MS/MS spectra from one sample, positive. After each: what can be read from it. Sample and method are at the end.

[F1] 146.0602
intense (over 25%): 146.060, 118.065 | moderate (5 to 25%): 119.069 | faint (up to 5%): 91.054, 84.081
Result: The ion is C9H8NO+. Confidence 1.00. RT 2.7 min.
Peak assignments: 91.054 C7H7+ (C2HNO lost); 118.065 C8H8N+ (CO lost); 146.060 C9H8NO+ precursor

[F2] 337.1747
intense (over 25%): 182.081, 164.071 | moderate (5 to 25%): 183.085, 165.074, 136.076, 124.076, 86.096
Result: No confident match or formula. RT 2.7 min.

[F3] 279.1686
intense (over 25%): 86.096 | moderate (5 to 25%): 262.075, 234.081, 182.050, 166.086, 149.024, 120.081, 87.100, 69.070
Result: Putatively H-Leu-Phe-OH (C15H22N2O3, [M+H]+): C(C)(C)CC(N)C(=O)NC(Cc1ccccc1)C(=O)O Stereochemistry is not determined. Class: Organic acids and derivatives / Carboxylic acids and derivatives. RT 2.7 min.
Peak assignments: 69.070 C5H9+; 86.096 C5H12N+ (C10H11NO3 lost); 120.081 C8H10N+ (C7H13NO3 lost); 149.024 C8H5O3+ (C7H18N2 lost); 166.086 C9H12NO2+ (C6H11NO lost)

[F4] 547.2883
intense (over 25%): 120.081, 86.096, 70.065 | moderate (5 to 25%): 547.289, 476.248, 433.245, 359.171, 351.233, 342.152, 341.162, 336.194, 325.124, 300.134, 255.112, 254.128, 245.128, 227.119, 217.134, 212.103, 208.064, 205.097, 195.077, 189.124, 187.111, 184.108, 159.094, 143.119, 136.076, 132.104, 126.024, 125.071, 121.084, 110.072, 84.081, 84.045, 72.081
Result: C26H39N6O7+; most likely C26H38N6O7 as [M+H]+. No structure assigned. Likely class: Polypeptides. Confidence 0.95. RT 2.8 min.
Peak assignments: 70.065 C4H8N+; 72.081 C4H10N+; 84.045 C4H6NO+; 84.081 C5H10N+; 86.096 C5H12N+; 110.072 C5H8N3+; 120.081 C8H10N+; 125.071 C6H9N2O+; 136.076 C8H10NO+; 143.119 C7H15N2O+; 184.108 C8H14N3O2+; 187.111 C13H15O+; 189.124 C8H17N2O3+; 195.077 C9H11N2O3+; 205.097 C11H13N2O2+; 212.103 C9H14N3O3+; 217.134 C13H17N2O+; 227.119 C14H15N2O+; 245.128 C14H17N2O2+; 254.128 C15H16N3O+; 300.134 C16H18N3O3+; 342.152 C14H22N4O6+•; 359.171 C18H23N4O4+ (C8H16N2O3 lost); 433.245 C22H33N4O5+ (C4H6N2O2 lost); 476.248 C23H34N5O6+ (C3H5NO lost); 547.289 C26H39N6O7+ precursor

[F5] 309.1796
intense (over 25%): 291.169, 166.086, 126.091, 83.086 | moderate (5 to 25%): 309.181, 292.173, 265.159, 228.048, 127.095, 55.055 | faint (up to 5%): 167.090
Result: Best formula C16H24N2O4 as [M+H]+; not identified further. RT 2.8 min.
Peak assignments: 55.055 C4H7+; 83.086 C6H11+; 126.091 C7H12NO+ (C9H13NO3 lost); 166.086 C9H12NO2+ (C7H13NO2 lost); 291.169 C16H23N2O3+ (H2O lost); 309.181 C16H25N2O4+ precursor

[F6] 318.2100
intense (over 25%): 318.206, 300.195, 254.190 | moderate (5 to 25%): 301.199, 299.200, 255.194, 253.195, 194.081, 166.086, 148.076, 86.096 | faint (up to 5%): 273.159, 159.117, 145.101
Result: No annotation. RT 2.8 min.

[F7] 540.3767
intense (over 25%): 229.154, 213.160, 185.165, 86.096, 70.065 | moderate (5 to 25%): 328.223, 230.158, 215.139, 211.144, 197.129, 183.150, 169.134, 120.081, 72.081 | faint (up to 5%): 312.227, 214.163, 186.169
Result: C27H50N5O6+; most likely C27H49N5O6 as [M+H]+. No structure assigned. Confidence 0.99. RT 2.9 min.
Peak assignments: 70.065 C4H8N+; 72.081 C4H10N+; 86.096 C5H12N+; 120.081 C8H10N+; 169.134 C9H17N2O+; 183.150 C10H19N2O+; 185.165 C10H21N2O+; 197.129 C10H17N2O2+; 211.144 C11H19N2O2+; 213.160 C11H21N2O2+; 215.139 C10H19N2O3+; 229.154 C11H21N2O3+; 312.227 C16H30N3O3+; 328.223 C16H30N3O4+

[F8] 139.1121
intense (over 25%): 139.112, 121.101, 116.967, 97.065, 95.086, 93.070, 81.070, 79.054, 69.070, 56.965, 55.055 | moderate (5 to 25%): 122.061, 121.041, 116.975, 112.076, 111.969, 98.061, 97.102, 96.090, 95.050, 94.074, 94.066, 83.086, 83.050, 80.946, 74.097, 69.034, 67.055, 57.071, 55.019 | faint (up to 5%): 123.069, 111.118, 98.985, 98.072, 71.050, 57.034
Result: The ion is C9H15O+. Possibly formed in the source. Confidence 1.00. RT 2.9 min.
Peak assignments: 55.019 C3H3O+ (C6H12 lost); 55.055 C4H7+ (C5H8O lost); 57.034 C3H5O+ (C6H10 lost); 57.071 C4H9+ (C5H6O lost); 67.055 C5H7+ (C4H8O lost); 69.034 C4H5O+ (C5H10 lost); 69.070 C5H9+ (C4H6O lost); 71.050 C4H7O+ (C5H8 lost); 79.054 C6H7+ (C3H8O lost); 81.070 C6H9+ (C3H6O lost); 83.050 C5H7O+ (C4H8 lost); 83.086 C6H11+ (C3H4O lost); 93.070 C7H9+ (C2H6O lost); 95.050 C6H7O+ (C3H8 lost); 95.086 C7H11+ (C2H4O lost); 97.065 C6H9O+ (C3H6 lost); 97.102 C7H13+ (C2H2O lost); 111.118 C8H15+ (CO lost); 121.101 C9H13+ (H2O lost); 139.112 C9H15O+ precursor

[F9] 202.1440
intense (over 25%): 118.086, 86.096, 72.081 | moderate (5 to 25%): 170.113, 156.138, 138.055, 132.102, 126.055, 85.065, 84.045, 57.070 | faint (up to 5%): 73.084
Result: C10H20NO3+; most likely C10H19NO3 as [M+H]+. No structure assigned. Likely class: Carboxylic acids and derivatives. Confidence 0.97. RT 2.9 min.
Peak assignments: 57.070 C4H9+ (C6H11NO3 lost); 72.081 C4H10N+ (C6H10O3 lost); 84.045 C4H6NO+ (C6H14O2 lost); 85.065 C5H9O+ (C5H11NO2 lost); 86.096 C5H12N+ (C5H8O3 lost); 118.086 C5H12NO2+ (C5H8O lost); 132.102 C6H14NO2+ (C4H6O lost); 156.138 C9H18NO+ (CH2O2 lost)

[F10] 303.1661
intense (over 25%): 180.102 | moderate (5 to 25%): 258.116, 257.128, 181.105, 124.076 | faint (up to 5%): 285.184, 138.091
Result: Not annotated. RT 3.1 min.

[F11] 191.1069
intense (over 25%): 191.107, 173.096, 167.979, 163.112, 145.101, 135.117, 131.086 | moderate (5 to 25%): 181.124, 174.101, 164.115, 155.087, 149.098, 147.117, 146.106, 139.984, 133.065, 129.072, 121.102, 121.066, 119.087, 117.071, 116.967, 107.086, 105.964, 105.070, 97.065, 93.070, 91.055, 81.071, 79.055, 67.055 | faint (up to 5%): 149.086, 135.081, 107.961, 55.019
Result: The ion is C12H15O2+. Confidence 1.00. RT 3.1 min.
Peak assignments: 55.019 C3H3O+ (C9H12O lost); 67.055 C5H7+ (C7H8O2 lost); 79.055 C6H7+ (C6H8O2 lost); 81.071 C6H9+ (C6H6O2 lost); 91.055 C7H7+ (C5H8O2 lost); 93.070 C7H9+ (C5H6O2 lost); 97.065 C6H9O+ (C6H6O lost); 105.070 C8H9+ (C4H6O2 lost); 107.086 C8H11+ (C4H4O2 lost); 121.102 C9H13+ (C3H2O2 lost); 131.086 C10H11+ (C2H4O2 lost); 133.065 C9H9O+ (C3H6O lost); 135.081 C9H11O+ (C3H4O lost); 135.117 C10H15+ (C2O2 lost); 145.101 C11H13+ (CH2O2 lost); 147.117 C11H15+ (CO2 lost); 163.112 C11H15O+ (CO lost); 173.096 C12H13O+ (H2O lost); 191.107 C12H15O2+ precursor

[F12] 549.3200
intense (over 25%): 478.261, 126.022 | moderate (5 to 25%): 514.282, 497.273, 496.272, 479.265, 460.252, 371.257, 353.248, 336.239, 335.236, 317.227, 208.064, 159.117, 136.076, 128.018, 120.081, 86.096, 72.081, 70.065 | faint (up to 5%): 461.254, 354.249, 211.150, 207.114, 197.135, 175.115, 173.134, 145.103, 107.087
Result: The ion is C26H49N2O8S+. This ion alone may not settle the call. Confidence 0.92. RT 3.1 min.
Peak assignments: 70.065 C4H8N+; 72.081 C4H10N+; 86.096 C5H12N+; 107.087 C8H11+; 120.081 C8H10N+; 126.022 C2H8NO3S+; 136.076 C8H10NO+; 159.117 C12H15+; 175.115 C9H19OS+; 197.135 C12H21S+; 207.114 C11H15N2O2+; 208.064 C7H14NO4S+; 211.150 C13H23S+; 317.227 C16H33N2O2S+; 371.257 C24H35O3+ (C2H14N2O5S lost); 460.252 C26H38NO4S+ (H11NO4 lost); 478.261 C26H40NO5S+ (H9NO3 lost); 496.272 C26H42NO6S+ (2 H2O + NH3 lost); 514.282 C26H44NO7S+ (H2O + NH3 lost)

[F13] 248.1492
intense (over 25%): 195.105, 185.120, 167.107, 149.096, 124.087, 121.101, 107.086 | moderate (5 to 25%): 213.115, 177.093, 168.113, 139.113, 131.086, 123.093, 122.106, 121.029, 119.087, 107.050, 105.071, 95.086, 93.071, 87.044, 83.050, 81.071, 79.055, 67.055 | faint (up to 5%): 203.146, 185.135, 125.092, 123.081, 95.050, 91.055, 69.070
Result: C11H22NO5+; most likely C11H18O5 as [M+NH4]+. No structure assigned. Confidence 0.97. RT 3.1 min.
Peak assignments: 67.055 C5H7+ (C6H15NO5 lost); 69.070 C5H9+ (C6H13NO5 lost); 79.055 C6H7+ (C5H15NO5 lost); 81.071 C6H9+ (C5H13NO5 lost); 83.050 C5H7O+ (C6H15NO4 lost); 87.044 C4H7O2+ (C7H15NO3 lost); 91.055 C7H7+ (C4H15NO5 lost); 93.071 C7H9+ (C4H13NO5 lost); 95.050 C6H7O+ (C5H15NO4 lost); 95.086 C7H11+ (C4H11NO5 lost); 105.071 C8H9+ (C3H13NO5 lost); 107.050 C7H7O+ (C4H15NO4 lost); 107.086 C8H11+ (C3H11NO5 lost); 119.087 C9H11+ (C2H11NO5 lost); 121.029 C7H5O2+ (C4H17NO3 lost); 121.101 C9H13+ (C2H9NO5 lost); 123.081 C8H11O+ (C3H11NO4 lost); 131.086 C10H11+ (CH11NO5 lost); 139.113 C9H15O+ (C2H7NO4 lost); 149.096 C10H13O+ (CH9NO4 lost); 167.107 C10H15O2+ (CH7NO3 lost)

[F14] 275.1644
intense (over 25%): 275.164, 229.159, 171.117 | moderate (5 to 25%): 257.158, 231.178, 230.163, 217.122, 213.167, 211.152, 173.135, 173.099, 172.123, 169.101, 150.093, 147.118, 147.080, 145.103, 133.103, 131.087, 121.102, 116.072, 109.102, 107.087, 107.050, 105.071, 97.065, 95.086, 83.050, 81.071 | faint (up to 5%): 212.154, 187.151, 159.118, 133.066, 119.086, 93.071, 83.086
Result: The ion is C17H23O3+. Confidence 1.00. RT 3.1 min.
Peak assignments: 81.071 C6H9+ (C11H14O3 lost); 83.050 C5H7O+ (C12H16O2 lost); 83.086 C6H11+ (C11H12O3 lost); 93.071 C7H9+ (C10H14O3 lost); 95.086 C7H11+ (C10H12O3 lost); 97.065 C6H9O+ (C11H14O2 lost); 105.071 C8H9+ (C9H14O3 lost); 107.050 C7H7O+ (C10H16O2 lost); 107.087 C8H11+ (C9H12O3 lost); 109.102 C8H13+ (C9H10O3 lost); 119.086 C9H11+ (C8H12O3 lost); 147.080 C10H11O+ (C7H12O2 lost); 147.118 C11H15+ (C6H8O3 lost); 169.101 C13H13+ (C4H10O3 lost); 171.117 C13H15+ (C4H8O3 lost); 217.122 C14H17O2+ (C3H6O lost); 229.159 C16H21O+ (CH2O2 lost); 275.164 C17H23O3+ precursor

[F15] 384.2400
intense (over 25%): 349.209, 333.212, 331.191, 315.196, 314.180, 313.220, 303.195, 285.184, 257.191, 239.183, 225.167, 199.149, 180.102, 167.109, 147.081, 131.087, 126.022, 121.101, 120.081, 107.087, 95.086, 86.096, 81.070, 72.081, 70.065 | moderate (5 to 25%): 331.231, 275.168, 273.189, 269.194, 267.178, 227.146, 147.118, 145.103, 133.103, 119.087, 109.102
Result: The ion is C20H34NO6+. Confidence 0.98. RT 3.2 min.
Peak assignments: 81.070 C6H9+; 95.086 C7H11+; 107.087 C8H11+; 121.101 C9H13+; 147.081 C10H11O+; 180.102 C10H14NO2+; 199.149 C15H19+ (C5H15NO6 lost); 257.191 C18H25O+ (C2H9NO5 lost); 267.178 C12H27O6+ (C8H7N lost); 285.184 C19H25O2+ (CH9NO4 lost); 303.195 C19H27O3+ (CH7NO3 lost); 331.191 C20H27O4+ (2 H2O + NH3 lost)

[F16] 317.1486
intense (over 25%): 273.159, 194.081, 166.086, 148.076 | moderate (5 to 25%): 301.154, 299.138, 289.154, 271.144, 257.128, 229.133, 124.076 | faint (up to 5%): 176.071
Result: The ion is C17H21N2O4+. Confidence 0.99. RT 3.2 min.
Peak assignments: 124.076 C7H10NO+ (C10H11NO3 lost); 148.076 C9H10NO+ (C8H11NO3 lost); 166.086 C9H12NO2+ (C8H9NO2 lost); 176.071 C10H10NO2+ (C7H11NO2 lost); 194.081 C10H12NO3+ (C7H9NO lost); 229.133 C14H17N2O+ (C3H4O3 lost); 257.128 C15H17N2O2+ (C2H4O2 lost); 271.144 C16H19N2O2+ (CH2O2 lost); 273.159 C16H21N2O2+ (CO2 lost); 289.154 C16H21N2O3+ (CO lost); 299.138 C17H19N2O3+ (H2O lost)

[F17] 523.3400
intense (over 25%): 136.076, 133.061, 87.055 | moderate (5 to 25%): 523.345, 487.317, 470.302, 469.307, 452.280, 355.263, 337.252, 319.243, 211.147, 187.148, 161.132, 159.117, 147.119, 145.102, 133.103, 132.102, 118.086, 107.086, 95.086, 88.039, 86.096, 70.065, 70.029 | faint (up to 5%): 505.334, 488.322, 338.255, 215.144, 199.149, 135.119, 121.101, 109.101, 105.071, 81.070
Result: C28H47N2O7+; most likely C28H46N2O7 as [M+H]+. No structure assigned. Likely class: Steroids and steroid derivatives. Confidence 0.91. RT 3.3 min.
Peak assignments: 70.029 C3H4NO+; 70.065 C4H8N+; 81.070 C6H9+; 86.096 C5H12N+; 87.055 C3H7N2O+; 88.039 C3H6NO2+; 95.086 C7H11+; 105.071 C8H9+; 107.086 C8H11+; 109.101 C8H13+; 118.086 C5H12NO2+; 121.101 C9H13+; 132.102 C6H14NO2+; 133.061 C4H9N2O3+; 136.076 C8H10NO+; 145.102 C11H13+; 159.117 C12H15+; 161.132 C12H17+; 187.148 C14H19+; 199.149 C15H19+; 215.144 C15H19O+; 355.263 C24H35O2+ (C4H12N2O5 lost); 452.280 C28H38NO4+ (H9NO3 lost); 469.307 C28H41N2O4+ (3 H2O lost); 487.317 C28H43N2O5+ (2 H2O lost)

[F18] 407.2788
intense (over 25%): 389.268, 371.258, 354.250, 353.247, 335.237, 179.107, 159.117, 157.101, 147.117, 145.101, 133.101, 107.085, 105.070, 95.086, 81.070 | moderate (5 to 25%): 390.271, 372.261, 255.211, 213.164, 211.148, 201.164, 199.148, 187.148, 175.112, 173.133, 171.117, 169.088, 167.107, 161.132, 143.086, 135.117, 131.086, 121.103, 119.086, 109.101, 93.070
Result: C24H39O5+; most likely C24H38O5 as [M+H]+. No structure assigned. Likely class: Steroids and steroid derivatives. Confidence 0.82. RT 3.3 min.
Peak assignments: 81.070 C6H9+; 93.070 C7H9+; 95.086 C7H11+; 105.070 C8H9+; 107.085 C8H11+; 109.101 C8H13+; 119.086 C9H11+; 131.086 C10H11+; 133.101 C10H13+; 135.117 C10H15+; 143.086 C11H11+; 145.101 C11H13+; 147.117 C11H15+; 157.101 C12H13+; 159.117 C12H15+; 161.132 C12H17+; 167.107 C10H15O2+; 171.117 C13H15+; 173.133 C13H17+; 175.112 C12H15O+; 179.107 C11H15O2+; 187.148 C14H19+; 199.148 C15H19+; 201.164 C15H21+; 211.148 C16H19+ (C8H20O5 lost); 213.164 C16H21+ (C8H18O5 lost); 255.211 C19H27+ (C5H12O5 lost); 335.237 C24H31O+ (H8O4 lost); 353.247 C24H33O2+ (3 H2O lost); 371.258 C24H35O3+ (2 H2O lost); 389.268 C24H37O4+ (H2O lost)

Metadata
Species: Mus musculus
Instrument: Q Exactive
Study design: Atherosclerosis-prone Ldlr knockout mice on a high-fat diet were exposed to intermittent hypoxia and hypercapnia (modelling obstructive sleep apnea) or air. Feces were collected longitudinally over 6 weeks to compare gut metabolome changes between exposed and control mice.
Method: RPLC positive mode Q Exactive
Health: healthy
Material: feces
Time: age 15.5 weeks
Genotype: Ldlr knockout
Treatment: air (control)
Medium: high-fat diet
Dataset: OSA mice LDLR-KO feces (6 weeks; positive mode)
